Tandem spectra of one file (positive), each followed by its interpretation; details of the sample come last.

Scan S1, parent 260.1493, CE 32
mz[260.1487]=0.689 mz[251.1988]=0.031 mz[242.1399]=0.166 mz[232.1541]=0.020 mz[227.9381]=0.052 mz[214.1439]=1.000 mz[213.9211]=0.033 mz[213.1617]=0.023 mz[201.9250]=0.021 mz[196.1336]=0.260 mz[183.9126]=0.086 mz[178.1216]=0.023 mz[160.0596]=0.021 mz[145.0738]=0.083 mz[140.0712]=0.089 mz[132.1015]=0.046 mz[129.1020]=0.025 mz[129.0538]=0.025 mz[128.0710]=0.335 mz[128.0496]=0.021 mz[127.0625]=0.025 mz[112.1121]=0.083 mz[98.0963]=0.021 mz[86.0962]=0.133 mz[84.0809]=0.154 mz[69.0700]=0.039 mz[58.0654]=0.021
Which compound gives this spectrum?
Main product ions: 242.1399 C12H20NO4+, 214.1439 C11H20NO3+, 196.1336 C11H18NO2+, 128.0710 C6H10NO2+. C12H22NO5+; most likely C12H21NO5 as [M+H]+. No structure assigned. Estimated probability 0.95. RT = 4.1 min

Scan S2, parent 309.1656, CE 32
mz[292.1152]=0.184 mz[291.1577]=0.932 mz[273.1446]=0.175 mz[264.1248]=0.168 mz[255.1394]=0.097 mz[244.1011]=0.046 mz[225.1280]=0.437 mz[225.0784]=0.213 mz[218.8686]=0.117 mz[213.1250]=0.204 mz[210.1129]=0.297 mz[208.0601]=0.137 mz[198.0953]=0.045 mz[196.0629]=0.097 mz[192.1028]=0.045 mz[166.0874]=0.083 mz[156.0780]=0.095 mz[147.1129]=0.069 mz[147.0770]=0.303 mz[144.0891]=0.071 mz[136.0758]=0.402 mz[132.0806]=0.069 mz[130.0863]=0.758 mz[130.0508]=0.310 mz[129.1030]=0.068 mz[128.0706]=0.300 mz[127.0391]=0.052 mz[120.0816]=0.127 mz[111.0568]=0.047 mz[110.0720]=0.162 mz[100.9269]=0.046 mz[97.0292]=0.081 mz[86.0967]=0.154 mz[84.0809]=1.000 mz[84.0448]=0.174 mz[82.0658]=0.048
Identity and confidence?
C12H25N2O7+; most likely C12H24N2O7 as [M+H]+. No structure assigned. Estimated probability 0.94. RT = 4.1 min.
Ranked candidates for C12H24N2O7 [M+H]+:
- fructosyl-lysine, NC(CCCCNCC(=O)C(O)C(O)C(O)CO)C(=O)O 21%
- NCCCCC(NCC1(O)OC(CO)C(O)C1O)C(=O)O 3%
- none of these 76%

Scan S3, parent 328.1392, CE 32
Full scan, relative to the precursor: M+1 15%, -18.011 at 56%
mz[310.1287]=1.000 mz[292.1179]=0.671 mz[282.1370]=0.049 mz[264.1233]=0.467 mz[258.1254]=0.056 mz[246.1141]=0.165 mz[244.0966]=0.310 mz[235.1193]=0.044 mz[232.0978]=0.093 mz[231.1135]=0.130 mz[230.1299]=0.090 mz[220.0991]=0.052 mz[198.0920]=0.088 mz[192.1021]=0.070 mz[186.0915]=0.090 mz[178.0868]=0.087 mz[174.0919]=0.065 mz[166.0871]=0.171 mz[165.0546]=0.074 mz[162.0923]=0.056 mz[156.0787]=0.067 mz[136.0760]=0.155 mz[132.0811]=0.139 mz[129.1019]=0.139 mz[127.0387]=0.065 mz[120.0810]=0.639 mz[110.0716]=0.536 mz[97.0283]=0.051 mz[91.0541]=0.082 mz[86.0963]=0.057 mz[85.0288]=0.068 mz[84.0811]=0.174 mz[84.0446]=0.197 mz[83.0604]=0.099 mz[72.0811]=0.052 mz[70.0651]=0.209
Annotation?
Fragment formulas: 310.1287 C15H20NO6+, 292.1179 C15H18NO5+, 120.0810 C8H10N+. C15H22NO7+; most likely C15H21NO7 as [M+H]+. No structure assigned. Estimated probability 0.97. RT = 4.1 min.
Ranked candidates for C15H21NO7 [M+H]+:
- O=CC(NC(Cc1ccccc1)C(=O)O)C(O)C(O)C(O)CO 22%
- NC(Cc1ccccc1)C(=O)OCC1OC(O)(CO)C(O)C1O 4%
- NC(Cc1ccccc1)C(=O)OCC(=O)C(O)C(O)C(O)CO 4%
- none of these 70%

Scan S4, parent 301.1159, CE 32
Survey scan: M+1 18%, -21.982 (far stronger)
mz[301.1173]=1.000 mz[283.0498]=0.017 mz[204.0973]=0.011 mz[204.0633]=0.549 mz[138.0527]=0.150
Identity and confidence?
C14H18N2NaO4+; most likely C14H18N2O4 as [M+Na]+. No structure assigned. Estimated probability 0.99. RT = 4.1 min.
Ranked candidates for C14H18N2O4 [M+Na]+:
- tyrosyl-proline, NC(Cc1ccc(O)cc1)C(=O)N1CCCC1C(=O)O 11%
- prolyltyrosine, O=C(O)C(Cc1ccc(O)cc1)NC(=O)C1CCCN1 8%
- none of these 81%

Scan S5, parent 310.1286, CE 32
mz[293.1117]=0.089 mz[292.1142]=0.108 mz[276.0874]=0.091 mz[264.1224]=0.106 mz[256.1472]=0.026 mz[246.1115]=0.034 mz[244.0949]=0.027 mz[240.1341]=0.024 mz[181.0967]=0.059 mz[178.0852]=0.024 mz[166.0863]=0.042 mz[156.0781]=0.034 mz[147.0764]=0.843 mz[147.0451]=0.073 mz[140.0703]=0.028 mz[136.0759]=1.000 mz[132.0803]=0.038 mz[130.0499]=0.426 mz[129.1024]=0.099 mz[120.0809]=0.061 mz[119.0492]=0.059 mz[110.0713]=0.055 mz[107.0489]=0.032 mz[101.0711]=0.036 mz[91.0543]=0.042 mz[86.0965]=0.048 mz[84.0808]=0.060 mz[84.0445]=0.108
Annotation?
Composition C15H20NO6+; not identified further. Estimated probability 0.93. RT = 4.2 min.
Ranked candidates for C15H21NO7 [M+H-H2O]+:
- O=CC(NC(Cc1ccccc1)C(=O)O)C(O)C(O)C(O)CO 20%
- none of these 80%

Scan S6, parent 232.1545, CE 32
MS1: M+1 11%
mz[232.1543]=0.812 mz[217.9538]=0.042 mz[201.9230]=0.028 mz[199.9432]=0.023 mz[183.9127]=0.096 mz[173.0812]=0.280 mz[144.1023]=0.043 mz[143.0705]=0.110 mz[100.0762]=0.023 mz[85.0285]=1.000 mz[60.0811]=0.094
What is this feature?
Level 3: CAR 4:0 | C11H21NO4 | [M+H]+. RT = 4.2 min

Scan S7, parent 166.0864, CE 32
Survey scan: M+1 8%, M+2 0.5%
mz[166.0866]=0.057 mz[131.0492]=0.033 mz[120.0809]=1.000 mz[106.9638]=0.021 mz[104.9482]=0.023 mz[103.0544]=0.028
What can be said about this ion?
[M+H]+, C9H11NO2, NC(Cc1ccccc1)C(=O)O, Phenylalanine [level 2] Regioisomers cannot be ruled out by MS2. Possibly an in-source product of S3. RT = 4.2 min

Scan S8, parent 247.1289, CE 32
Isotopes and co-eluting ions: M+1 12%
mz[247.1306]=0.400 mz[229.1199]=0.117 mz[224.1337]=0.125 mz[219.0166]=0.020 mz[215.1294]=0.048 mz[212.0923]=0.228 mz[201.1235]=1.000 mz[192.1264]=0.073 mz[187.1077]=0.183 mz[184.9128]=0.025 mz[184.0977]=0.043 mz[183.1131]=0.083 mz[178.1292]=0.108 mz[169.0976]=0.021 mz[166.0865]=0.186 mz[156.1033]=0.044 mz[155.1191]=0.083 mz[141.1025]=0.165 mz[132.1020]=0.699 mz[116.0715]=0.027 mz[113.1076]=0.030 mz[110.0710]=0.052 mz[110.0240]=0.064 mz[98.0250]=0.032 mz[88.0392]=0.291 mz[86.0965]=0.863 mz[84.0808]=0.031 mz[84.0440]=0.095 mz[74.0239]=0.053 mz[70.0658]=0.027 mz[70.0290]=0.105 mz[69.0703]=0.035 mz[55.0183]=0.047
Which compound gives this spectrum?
Assigned ions: 212.0923 C10H14NO4+, 201.1235 C9H17N2O3+, 166.0865 C9H12NO2+, 132.1020 C6H14NO2+, 88.0392 C3H6NO2+, 86.0965 C5H12N+. C10H19N2O5+; most likely C10H18N2O5 as [M+H]+. No structure assigned. Estimated probability 0.94. RT = 4.2 min.
Ranked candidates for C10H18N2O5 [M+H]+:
- beta-Aspartylleucine, CC(C)CC(NC(=O)CC(N)C(=O)O)C(=O)O 43%
- Asp-Ile, CCC(C)C(NC(=O)C(N)CC(=O)O)C(=O)O 3%
- none of these 54%

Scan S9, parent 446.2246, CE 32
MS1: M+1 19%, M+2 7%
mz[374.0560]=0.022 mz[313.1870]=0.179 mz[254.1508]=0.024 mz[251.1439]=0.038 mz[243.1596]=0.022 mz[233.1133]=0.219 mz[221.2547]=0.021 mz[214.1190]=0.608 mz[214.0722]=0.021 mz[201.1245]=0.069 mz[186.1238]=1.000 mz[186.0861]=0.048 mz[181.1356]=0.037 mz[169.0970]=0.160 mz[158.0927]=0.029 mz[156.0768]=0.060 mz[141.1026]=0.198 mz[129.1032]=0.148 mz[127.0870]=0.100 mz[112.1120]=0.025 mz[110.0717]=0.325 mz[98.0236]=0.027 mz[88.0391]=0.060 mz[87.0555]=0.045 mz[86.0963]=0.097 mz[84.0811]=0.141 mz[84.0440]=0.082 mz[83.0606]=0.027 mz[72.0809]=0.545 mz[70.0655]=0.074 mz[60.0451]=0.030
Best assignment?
C18H32N5O8+; most likely C18H31N5O8 as [M+H]+. No structure assigned. Estimated probability 0.97. RT = 4.2 min.
Ranked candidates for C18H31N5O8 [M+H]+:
- CC(C)C(NC(=O)C(N)CC(N)=O)C(=O)NC(C(=O)NC(CC(=O)O)C(=O)O)C(C)C (in silico) 16%
- none of these 84%

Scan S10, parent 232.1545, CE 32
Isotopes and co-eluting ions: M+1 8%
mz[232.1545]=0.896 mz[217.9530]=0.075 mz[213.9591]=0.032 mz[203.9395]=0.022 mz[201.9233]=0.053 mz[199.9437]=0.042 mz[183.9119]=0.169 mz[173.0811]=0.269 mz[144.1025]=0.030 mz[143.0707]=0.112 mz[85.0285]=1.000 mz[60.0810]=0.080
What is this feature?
Fragments: 173.0811 C8H13O4+, 143.0707 C7H11O3+, 85.0285 C4H5O2+. [M+H]+ of CAR 4:0, C11H21NO4 (rule-based lipid annotation). The spectrum gives chain length, not branching or attachment site. RT = 4.2 min

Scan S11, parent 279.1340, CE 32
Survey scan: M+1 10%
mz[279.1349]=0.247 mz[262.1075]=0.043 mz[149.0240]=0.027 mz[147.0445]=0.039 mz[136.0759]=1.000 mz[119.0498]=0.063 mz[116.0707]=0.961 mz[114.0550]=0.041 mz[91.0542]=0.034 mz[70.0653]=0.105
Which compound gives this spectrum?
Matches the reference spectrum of tyrosyl-proline. Formula C14H18N2O4, ion [M+H]+, structure NC(Cc1ccc(O)cc1)C(=O)N1CCCC1C(=O)O. Stereochemistry is not determined. RT = 4.3 min

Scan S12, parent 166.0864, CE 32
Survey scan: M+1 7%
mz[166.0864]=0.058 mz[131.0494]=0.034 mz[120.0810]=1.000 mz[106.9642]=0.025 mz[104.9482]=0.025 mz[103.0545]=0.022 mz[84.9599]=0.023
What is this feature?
Phenylalanine, C9H11NO2, [M+H]+, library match (level 2). SMILES NC(Cc1ccccc1)C(=O)O Possibly an in-source product of S8. RT = 4.3 min

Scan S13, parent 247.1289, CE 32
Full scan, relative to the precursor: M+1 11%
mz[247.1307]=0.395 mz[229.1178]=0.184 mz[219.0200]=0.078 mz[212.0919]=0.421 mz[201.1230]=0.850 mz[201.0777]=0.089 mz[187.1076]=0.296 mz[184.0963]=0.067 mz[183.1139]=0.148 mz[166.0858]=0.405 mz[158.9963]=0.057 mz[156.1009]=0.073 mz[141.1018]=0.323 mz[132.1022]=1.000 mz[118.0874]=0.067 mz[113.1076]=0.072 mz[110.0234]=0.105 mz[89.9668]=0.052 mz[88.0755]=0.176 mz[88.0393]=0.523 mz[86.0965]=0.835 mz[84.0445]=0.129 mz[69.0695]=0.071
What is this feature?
C10H18N2O5, [M+H]+: aspartylleucine or an isomer (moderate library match). CC(C)CC(NC(=O)C(N)CC(=O)O)C(=O)O. RT = 4.3 min

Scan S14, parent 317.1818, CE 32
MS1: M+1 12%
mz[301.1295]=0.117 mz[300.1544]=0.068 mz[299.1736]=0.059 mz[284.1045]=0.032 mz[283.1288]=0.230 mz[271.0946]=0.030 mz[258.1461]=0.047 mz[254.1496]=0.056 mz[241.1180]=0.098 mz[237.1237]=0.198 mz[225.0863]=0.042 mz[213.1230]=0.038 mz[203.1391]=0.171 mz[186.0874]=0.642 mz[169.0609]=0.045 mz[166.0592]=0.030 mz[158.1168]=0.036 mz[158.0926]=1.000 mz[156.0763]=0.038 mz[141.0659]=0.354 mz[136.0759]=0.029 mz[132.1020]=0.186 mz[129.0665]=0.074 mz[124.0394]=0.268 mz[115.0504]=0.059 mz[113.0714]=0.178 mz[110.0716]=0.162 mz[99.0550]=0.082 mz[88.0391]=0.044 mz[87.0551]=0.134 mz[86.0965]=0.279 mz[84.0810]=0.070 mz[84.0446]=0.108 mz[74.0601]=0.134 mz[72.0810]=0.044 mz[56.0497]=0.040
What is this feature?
C13H25N4O5+; most likely C13H24N4O5 as [M+H]+. No structure assigned. Estimated probability 0.97. RT = 4.3 min.
Ranked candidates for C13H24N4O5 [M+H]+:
- Asn-Ala-Leu, CC(C)CC(NC(=O)C(C)NC(=O)C(N)CC(N)=O)C(=O)O 19%
- Asn-Ala-Ile, CCC(C)C(NC(=O)C(C)NC(=O)C(N)CC(N)=O)C(=O)O 11%
- none of these 70%

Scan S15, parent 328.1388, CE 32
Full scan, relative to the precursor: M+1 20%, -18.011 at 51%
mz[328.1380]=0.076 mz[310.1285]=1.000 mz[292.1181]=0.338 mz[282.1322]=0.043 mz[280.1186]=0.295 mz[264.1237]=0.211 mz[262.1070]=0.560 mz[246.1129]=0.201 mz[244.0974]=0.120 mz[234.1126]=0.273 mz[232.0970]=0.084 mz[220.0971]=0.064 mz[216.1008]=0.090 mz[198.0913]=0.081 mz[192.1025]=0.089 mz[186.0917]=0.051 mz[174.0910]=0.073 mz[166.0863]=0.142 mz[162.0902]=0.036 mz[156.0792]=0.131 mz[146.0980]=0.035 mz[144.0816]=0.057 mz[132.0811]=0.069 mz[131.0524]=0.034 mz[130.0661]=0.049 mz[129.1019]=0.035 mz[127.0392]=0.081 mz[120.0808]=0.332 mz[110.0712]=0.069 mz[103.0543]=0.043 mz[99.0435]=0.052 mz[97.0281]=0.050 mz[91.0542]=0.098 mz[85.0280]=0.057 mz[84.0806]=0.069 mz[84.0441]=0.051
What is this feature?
[M+H]+ of C15H21NO7; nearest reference c1cccc(CC(NC(C=O)C(O)C(O)C(O)CO)C(=O)O)c1, or a close isomer. RT = 4.3 min

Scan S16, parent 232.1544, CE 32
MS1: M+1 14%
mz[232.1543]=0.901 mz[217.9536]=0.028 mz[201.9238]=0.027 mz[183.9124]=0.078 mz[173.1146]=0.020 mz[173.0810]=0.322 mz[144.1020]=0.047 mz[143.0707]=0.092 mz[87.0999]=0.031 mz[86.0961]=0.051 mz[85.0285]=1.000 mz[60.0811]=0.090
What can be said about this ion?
Peaks explained: 173.0810 C8H13O4+, 143.0707 C7H11O3+, 85.0285 C4H5O2+. acylcarnitine; CAR 4:0; C11H21NO4; [M+H]+. RT = 4.3 min

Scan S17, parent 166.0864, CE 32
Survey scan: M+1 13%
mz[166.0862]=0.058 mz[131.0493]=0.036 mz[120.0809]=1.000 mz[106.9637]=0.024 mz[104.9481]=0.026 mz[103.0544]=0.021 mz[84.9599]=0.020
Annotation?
Neutral formula C9H11NO2 ([M+H]+); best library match Phenylalanine, SMILES NC(Cc1ccccc1)C(=O)O. Co-elutes with S13, which gives this ion as a fragment: possibly formed in the source. RT = 4.3 min

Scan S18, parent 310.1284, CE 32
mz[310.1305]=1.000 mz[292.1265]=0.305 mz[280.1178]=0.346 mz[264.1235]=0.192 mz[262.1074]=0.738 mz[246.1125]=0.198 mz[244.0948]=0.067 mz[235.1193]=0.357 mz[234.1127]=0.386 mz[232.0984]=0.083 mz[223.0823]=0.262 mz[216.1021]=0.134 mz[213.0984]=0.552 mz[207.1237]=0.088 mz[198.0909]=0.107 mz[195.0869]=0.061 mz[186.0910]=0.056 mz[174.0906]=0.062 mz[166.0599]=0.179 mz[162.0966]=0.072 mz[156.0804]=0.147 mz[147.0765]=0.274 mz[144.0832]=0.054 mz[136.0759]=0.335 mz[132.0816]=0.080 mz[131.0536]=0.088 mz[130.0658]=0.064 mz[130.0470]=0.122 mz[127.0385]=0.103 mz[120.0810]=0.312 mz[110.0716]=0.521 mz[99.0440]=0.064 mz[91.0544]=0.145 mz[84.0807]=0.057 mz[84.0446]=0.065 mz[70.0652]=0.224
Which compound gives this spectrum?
Composition C15H20NO6+; not identified further. Estimated probability 0.99. RT = 4.3 min

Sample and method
Species: Homo sapiens
MS platform: Thermo Q Exactive HF-X Orbitrap
Run details: clinical group: low semen quality; birth outcome: Not-live birth; material: seminal plasma; chromatography: Reversed phase; Acquity UPLC HSS T3 C18 (100 x 2.1mm, 1.8um); seminal quality: LSQ
Data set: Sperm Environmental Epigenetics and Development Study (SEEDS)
